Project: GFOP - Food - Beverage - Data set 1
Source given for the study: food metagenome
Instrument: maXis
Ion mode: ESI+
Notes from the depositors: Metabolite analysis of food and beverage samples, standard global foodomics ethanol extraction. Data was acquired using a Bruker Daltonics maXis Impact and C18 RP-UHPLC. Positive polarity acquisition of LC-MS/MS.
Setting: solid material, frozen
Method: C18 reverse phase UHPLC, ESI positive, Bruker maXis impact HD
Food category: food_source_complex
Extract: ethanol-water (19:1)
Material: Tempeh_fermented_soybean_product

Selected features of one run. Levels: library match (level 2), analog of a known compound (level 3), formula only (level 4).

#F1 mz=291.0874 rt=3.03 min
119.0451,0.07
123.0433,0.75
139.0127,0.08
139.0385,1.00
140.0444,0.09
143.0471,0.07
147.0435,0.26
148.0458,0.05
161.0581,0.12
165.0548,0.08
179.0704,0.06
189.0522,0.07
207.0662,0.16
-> epicatechin, C15H14O6, [M+H]+, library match (level 2). SMILES Oc1cc(O)c2c(c1)OC(c1ccc(O)c(O)c1)C(O)C2 The isomer 3`,4,4`,5,7-Pentahydroxyflavan (Oc1cc(O)c2c(c1)OC(c1ccc(O)c(O)c1)CC2O) fits about as well.
Assigned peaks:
  123.0433 C7H7O2+
  139.0385 C7H7O3+
  147.0435 C9H7O2+
  161.0581 C10H9O2+
  165.0548 C9H9O3+
  179.0704 C10H11O3+
  207.0662 C11H11O4+

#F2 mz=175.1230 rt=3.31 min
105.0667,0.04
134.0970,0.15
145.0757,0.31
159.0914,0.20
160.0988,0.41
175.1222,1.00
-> Ion formula C11H15N2+; adduct and structure open. Estimated probability 1.00.
Assigned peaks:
  134.0970 C9H12N+
  145.0757 C9H9N2+
  159.0914 C10H11N2+
  175.1222 C11H15N2+ precursor

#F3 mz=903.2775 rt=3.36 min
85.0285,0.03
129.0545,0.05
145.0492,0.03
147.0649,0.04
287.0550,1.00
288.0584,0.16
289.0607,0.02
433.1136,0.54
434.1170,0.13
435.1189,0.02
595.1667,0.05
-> Ion C39H51O24+, likely [M+H]+ of C39H50O24; structure open. Class: Flavonoids. Estimated probability 0.99.
Structure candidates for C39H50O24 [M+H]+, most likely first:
  CC1OC(Oc2c(-c3ccc(O)cc3)oc3cc(OC4OC(C)C(O)C(O)C4OC4OC(CO)C(O)C(O)C4OC4OC(CO)C(O)C(O)C4O)cc(O)c3c2=O)C(O)C(O)C1O, p=0.14
  CC1OC(OCC2OC(Oc3c(-c4ccc(O)cc4)oc4cc(OC5OC(C)C(O)C(O)C5O)cc(O)c4c3=O)C(OC3OC(CO)C(O)C(O)C3O)C(O)C2O)C(O)C(O)C1O, p=0.08
  CC1OC(Oc2cc(O)c3c(=O)c(OC4OC(CO)C(O)C(O)C4OC4OC(C)C(O)C(OC5OC(CO)C(O)C(O)C5O)C4O)c(-c4ccc(O)cc4)oc3c2)C(O)C(O)C1O (in silico), p=0.07
  not listed, p=0.71
Assigned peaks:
  129.0545 C6H9O3+
  147.0649 C6H11O4+
  287.0550 C15H11O6+
  433.1136 C21H21O10+

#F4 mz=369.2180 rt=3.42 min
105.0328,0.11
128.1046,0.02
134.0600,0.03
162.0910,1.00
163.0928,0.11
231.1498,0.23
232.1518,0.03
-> Ion C22H29N2O3+, likely [M+H]+ of C22H28N2O3; structure open. Estimated probability 0.98.
Assigned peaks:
  105.0328 C7H5O+
  162.0910 C10H12NO+
  231.1498 C14H19N2O+

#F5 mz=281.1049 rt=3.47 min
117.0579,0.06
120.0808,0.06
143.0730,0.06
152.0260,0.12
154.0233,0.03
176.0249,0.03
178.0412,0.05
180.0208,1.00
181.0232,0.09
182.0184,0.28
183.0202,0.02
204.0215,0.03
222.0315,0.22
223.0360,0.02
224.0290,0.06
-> Ion formula C14H18ClN2O2+; adduct and structure open. Class: Carboxylic acids and derivatives. Estimated probability 0.94.
Assigned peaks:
  120.0808 C8H10N+
  152.0260 C8H7ClN+
  178.0412 C10H9ClN+
  180.0208 C9H7ClNO+
  222.0315 C11H9ClNO2+

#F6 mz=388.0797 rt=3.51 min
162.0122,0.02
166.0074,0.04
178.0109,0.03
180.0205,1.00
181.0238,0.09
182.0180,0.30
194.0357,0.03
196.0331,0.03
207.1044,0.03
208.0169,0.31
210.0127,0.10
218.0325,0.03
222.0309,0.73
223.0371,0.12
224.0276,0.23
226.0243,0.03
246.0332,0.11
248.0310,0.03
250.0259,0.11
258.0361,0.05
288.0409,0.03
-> Ion C16H19ClNO8+, likely [M+H]+ of C16H18ClNO8; structure open. Estimated probability 0.97.
Assigned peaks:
  180.0205 C9H7ClNO+
  208.0169 C10H7ClNO2+
  222.0309 C11H9ClNO2+
  224.0276 C14H7ClN+
  246.0332 C13H9ClNO2+
  250.0259 C12H9ClNO3+
  258.0361 C7H13ClNO7+

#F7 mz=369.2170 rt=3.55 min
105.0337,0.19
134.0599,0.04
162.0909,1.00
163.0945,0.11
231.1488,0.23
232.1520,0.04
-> Ion C22H29N2O3+, likely [M+H]+ of C22H28N2O3; structure open. Estimated probability 0.98.
Assigned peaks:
  105.0337 C7H5O+
  162.0909 C10H12NO+
  231.1488 C14H19N2O+

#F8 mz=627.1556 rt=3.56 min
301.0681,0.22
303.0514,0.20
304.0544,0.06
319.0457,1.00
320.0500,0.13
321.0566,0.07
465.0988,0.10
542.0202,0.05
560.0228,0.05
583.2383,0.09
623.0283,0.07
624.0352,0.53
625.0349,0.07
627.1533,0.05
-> Ion formula C27H31O17+; adduct and structure open. Class: Flavonoids. Estimated probability 1.00.
Assigned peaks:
  301.0681 C16H13O6+
  303.0514 C15H11O7+
  319.0457 C15H11O8+
  465.0988 C21H21O12+
  627.1533 C27H31O17+ precursor

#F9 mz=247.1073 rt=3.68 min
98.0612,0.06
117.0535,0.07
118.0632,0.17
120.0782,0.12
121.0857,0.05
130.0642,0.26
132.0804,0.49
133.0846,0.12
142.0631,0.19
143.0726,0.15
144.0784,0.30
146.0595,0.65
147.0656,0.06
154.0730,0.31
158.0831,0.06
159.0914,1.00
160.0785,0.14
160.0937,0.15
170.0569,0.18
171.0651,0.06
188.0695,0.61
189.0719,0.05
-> [M+H]+ of N-Acetyltryptophan (C13H14N2O3); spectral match. CC(O)=NC(Cc1c[nH]c2ccccc12)C(=O)O. Belongs to Organic acids and derivatives > Carboxylic acids and derivatives.
Assigned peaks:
  117.0535 C5H9O3+
  130.0642 C9H8N+ indolylmethyl (quinolinium)
  132.0804 C9H10N+ (*Cc1c[nH]c2ccccc12)
  146.0595 C9H8NO+
  159.0914 C10H11N2+ tryptophan immonium
  188.0695 C11H10NO2+ (*C(Cc1c[nH]c2ccccc12)C(=O)O)

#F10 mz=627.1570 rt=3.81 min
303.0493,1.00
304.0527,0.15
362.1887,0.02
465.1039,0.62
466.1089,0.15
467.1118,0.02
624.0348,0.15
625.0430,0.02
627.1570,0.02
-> Ion formula C27H31O17+; adduct and structure open. Estimated probability 0.99.
Structure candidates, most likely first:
  Delphinidin 3,5-diglucoside, OCC1OC(Oc2cc3c(OC4OC(CO)C(O)C(O)C4O)cc(O)cc3[o+]c2-c2cc(O)c(O)c(O)c2)C(O)C(O)C1O as [M]+, p=0.18
  q-Gal-glu, O=c1c(OC2OC(CO)C(O)C(O)C2O)c(-c2ccc(O)c(O)c2)oc2cc(OC3OC(CO)C(O)C(O)C3O)cc(O)c12 as [M+H]+, p=0.08
  not listed, p=0.74
Assigned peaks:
  303.0493 C15H11O7+
  465.1039 C21H21O12+
  627.1570 C27H31O17+ precursor

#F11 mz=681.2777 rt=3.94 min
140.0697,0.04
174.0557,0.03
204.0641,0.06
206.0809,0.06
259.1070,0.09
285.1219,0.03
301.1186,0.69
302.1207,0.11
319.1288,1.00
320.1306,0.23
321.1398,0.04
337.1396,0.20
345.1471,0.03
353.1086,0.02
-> Unassigned.

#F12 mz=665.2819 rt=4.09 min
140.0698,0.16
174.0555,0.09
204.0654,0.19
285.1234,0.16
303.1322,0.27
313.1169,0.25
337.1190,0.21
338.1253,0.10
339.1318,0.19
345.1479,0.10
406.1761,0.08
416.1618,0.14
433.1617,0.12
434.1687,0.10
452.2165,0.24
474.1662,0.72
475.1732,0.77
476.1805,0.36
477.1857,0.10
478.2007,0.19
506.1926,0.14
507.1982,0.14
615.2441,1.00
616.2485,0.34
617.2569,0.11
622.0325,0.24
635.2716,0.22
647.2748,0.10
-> Ion C34H41N4O10+, likely [M+H]+ of C34H40N4O10; structure open. Class: Tetrapyrroles and derivatives. Estimated probability 0.90.
Assigned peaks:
  140.0698 C7H10NO2+
  174.0555 C10H8NO2+
  204.0654 C11H10NO3+
  285.1234 C16H17N2O3+
  303.1322 C16H19N2O4+
  313.1169 C17H17N2O4+
  416.1618 C24H22N3O4+
  434.1687 C24H24N3O5+
  452.2165 C25H30N3O5+
  476.1805 C26H26N3O6+
  478.2007 C31H28NO4+
  615.2441 C33H35N4O8+
  617.2569 C33H37N4O8+
  635.2716 C33H39N4O9+
  647.2748 C34H39N4O9+

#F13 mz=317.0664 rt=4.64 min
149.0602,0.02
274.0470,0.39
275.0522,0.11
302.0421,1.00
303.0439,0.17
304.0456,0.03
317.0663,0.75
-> Ion formula C16H13O7+; adduct and structure open. Class: Flavonoids. Estimated probability 1.00.

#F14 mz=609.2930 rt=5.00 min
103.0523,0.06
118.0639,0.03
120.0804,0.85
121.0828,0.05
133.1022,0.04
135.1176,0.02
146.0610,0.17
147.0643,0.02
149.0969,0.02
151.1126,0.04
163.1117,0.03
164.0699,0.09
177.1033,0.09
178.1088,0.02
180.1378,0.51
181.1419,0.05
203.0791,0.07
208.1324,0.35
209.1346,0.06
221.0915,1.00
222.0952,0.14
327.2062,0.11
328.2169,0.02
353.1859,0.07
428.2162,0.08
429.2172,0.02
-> Unassigned.

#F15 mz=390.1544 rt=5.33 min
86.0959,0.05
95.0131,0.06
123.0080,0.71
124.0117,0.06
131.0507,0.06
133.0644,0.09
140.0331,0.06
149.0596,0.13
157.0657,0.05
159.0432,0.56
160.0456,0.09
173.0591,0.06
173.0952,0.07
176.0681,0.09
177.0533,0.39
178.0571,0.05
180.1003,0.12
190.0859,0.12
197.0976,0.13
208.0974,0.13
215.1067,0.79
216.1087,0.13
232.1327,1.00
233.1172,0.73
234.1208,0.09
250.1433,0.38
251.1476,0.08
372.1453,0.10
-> Ion C20H24NO7+, likely [M+H]+ of C20H23NO7; structure open. Estimated probability 0.97.
Structure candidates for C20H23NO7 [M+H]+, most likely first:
  AI-77-F, CC(C)CC(NC(=O)C(O)C1C=CC(=O)O1)C1Cc2cccc(O)c2C(=O)O1, p=0.24
  CC(C)CC(NC(=O)C=C1C=CC(=O)O1)C(O)Cc1cccc(O)c1C(=O)O (in silico), p=0.03
  not listed, p=0.73
Assigned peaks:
  86.0959 C5H12N+
  95.0131 C5H3O2+
  133.0644 C9H9O+
  140.0331 C6H6NO3+
  149.0596 C9H9O2+
  157.0657 C11H9O+
  159.0432 C10H7O2+
  173.0591 C11H9O2+
  173.0952 C12H13O+
  177.0533 C10H9O3+
  180.1003 C10H14NO2+
  190.0859 C11H12NO2+
  208.0974 C11H14NO3+
  215.1067 C14H15O2+
  232.1327 C14H18NO2+
  233.1172 C14H17O3+
  250.1433 C14H20NO3+
  372.1453 C20H22NO6+

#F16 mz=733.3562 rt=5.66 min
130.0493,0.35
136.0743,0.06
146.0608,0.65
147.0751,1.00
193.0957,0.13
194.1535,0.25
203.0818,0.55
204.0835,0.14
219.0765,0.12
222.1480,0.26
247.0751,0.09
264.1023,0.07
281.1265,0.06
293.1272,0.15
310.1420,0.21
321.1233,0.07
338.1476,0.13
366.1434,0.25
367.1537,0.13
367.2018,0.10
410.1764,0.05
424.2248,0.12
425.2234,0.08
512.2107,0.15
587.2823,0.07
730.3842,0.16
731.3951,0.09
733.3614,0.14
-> Unknown.

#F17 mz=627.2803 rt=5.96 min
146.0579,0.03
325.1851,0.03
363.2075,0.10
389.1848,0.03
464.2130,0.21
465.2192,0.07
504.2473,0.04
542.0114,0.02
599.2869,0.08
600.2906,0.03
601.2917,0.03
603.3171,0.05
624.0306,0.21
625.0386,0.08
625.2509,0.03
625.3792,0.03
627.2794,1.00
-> No annotation.

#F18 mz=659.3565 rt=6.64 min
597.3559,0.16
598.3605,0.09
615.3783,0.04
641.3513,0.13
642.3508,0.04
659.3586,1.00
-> Unassigned.

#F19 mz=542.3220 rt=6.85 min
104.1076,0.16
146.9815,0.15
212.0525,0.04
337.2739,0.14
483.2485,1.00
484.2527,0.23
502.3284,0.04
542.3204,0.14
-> Ion C26H50NNaO7P+, likely [M+Na]+ of C26H50NO7P; structure open. Class: Glycerophospholipids. Estimated probability 0.99.
Assigned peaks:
  104.1076 C5H14NO+
  146.9815 C2H5NaO4P+
  337.2739 C21H37O3+
  483.2485 C23H41NaO7P+
  542.3204 C26H50NNaO7P+ precursor

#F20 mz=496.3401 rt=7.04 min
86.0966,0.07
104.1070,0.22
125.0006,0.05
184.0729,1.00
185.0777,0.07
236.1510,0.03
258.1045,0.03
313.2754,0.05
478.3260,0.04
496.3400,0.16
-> lysophosphatidylcholine; LPC 16:0; C24H50NO7P; [M+H]+.
Assigned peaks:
  86.0966 C5H12N+
  104.1070 C5H14NO+
  125.0006 C2H6O4P+
  184.0729 C5H15NO4P+
  496.3400 C24H51NO7P+ precursor

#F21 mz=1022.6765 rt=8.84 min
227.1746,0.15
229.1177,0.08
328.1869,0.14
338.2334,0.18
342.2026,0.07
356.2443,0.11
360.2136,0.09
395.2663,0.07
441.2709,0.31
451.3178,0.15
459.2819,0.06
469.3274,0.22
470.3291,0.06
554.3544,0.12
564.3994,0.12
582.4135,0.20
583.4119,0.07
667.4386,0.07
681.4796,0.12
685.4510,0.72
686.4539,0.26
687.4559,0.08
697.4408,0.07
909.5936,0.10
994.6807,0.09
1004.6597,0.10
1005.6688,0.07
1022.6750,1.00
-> Tentative: Surfactin B (C52H91N7O13, [M+H]+), CC(C)CCCCCCCCC1CC(=O)NC(CCC(=O)O)C(=O)NC(CC(C)C)C(=O)NC(CC(C)C)C(=O)NC(C(C)C)C(=O)NC(CC(=O)O)C(=O)NC(CC(C)C)C(=O)NC(CC(C)C)C(=O)O1, or a close isomer. Chain isomers are possible. (Organic acids and derivatives / Peptidomimetics).
Assigned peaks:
  227.1746 C12H23N2O2+
  994.6807 C51H92N7O12+
  1004.6597 C52H90N7O12+
  1022.6750 C52H92N7O13+ precursor

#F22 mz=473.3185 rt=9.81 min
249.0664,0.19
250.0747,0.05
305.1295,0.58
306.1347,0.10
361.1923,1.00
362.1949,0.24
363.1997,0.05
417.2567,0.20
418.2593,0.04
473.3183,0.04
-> Ion C29H46O3P+, likely [M+H]+ of C29H45O3P; structure open. Estimated probability 0.94.
Structure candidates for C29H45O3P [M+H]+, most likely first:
  CC(C)(C)c1ccc(OP(C)(=O)Oc2ccc(C(C)(C)C)cc2C(C)(C)C)c(C(C)(C)C)c1, p=0.25
  bis(2,4-ditert-butylphenyl) methyl phosphite, COP(Oc1ccc(C(C)(C)C)cc1C(C)(C)C)Oc1ccc(C(C)(C)C)cc1C(C)(C)C, p=0.14
  Cc1cc(C(C)(C)C)c(OP(O)Oc2ccc(C(C)(C)C)cc2C(C)(C)C)c(C(C)(C)C)c1, p=0.11
  not listed, p=0.50
Assigned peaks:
  249.0664 C13H14O3P+
  305.1295 C17H22O3P+
  361.1923 C21H30O3P+
  417.2567 C25H38O3P+
  473.3183 C29H46O3P+ precursor
